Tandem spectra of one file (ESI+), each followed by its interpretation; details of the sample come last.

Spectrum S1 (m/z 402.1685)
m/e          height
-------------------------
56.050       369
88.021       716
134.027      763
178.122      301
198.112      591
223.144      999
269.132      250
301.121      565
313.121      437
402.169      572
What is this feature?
Main product ions: 223.144 C12H19N2O2+, 134.027 C4H8NO2S+. C17H28N3O6S+; most likely C17H27N3O6S as [M+H]+. No structure assigned. Class: Carboxylic acids and derivatives. RT 148 s.

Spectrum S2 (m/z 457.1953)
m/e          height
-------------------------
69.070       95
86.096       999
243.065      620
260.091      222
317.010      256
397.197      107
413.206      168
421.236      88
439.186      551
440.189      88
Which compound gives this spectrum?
Fragments: 439.186 C24H27N2O6+, 260.091 C14H14NO4+, 243.065 C14H11O4+, 86.096 C5H12N+. Tentative composition C24H29N2O7+. RT 291 s.

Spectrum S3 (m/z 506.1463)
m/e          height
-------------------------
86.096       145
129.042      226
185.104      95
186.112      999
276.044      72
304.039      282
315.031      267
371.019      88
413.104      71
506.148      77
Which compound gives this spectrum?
C23H18F2N9O3+ fits the precursor and fragments; [M+H]+ of C23H17F2N9O3. Structure not assigned. RT 328 s.

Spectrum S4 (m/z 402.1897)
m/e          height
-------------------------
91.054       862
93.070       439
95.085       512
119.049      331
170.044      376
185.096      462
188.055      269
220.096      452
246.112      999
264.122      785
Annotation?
Assigned ions: 264.122 C14H18NO4+, 246.112 C14H16NO3+, 95.085 C7H11+, 91.054 C7H7+. Tentative composition C22H28NO6+. RT 330 s.

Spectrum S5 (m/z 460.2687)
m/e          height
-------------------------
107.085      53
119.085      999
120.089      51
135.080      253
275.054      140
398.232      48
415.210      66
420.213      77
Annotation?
Assigned ions: 415.210 C24H31O6+, 135.080 C9H11O+, 119.085 C9H11+, 107.085 C8H11+. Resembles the [M+NH4]+ spectrum of Eplerenone (COC(=O)C1C=C2CC(=O)CCC2(C)C23OC2CC2(C)C(CCC24CCC(=O)O4)C13, m/z 432.2381); the precursor differs by +C2H4. 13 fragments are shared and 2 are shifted. Formula C26H34O6, [M+NH4]+. The formula is firmer than the structure. RT 355 s.

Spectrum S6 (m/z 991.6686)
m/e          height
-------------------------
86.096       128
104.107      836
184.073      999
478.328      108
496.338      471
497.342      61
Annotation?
Fragments: 184.073 C5H15NO4P+, 104.107 C5H14NO+. The ion is C48H101N2O14P2+. Class: Glycerophospholipids. RT 388 s.

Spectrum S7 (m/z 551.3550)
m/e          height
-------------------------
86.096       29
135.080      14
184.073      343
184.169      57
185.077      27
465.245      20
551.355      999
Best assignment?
Unassigned. RT 426 s.

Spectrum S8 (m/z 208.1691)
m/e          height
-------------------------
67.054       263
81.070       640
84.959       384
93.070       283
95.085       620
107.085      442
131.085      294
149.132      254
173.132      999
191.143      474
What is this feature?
Peaks explained: 173.132 C13H17+, 95.085 C7H11+, 81.070 C6H9+. The ion is C13H22NO+. RT 503 s.

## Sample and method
Source: Alternaria
Mass spectrometer: Q Exactive
Material: fungal culture extract
Method: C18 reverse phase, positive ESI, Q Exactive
Time: 3 weeks
Extract: ethyl acetate
Title: Chemical and Genetic Fungal Diversity
MassIVE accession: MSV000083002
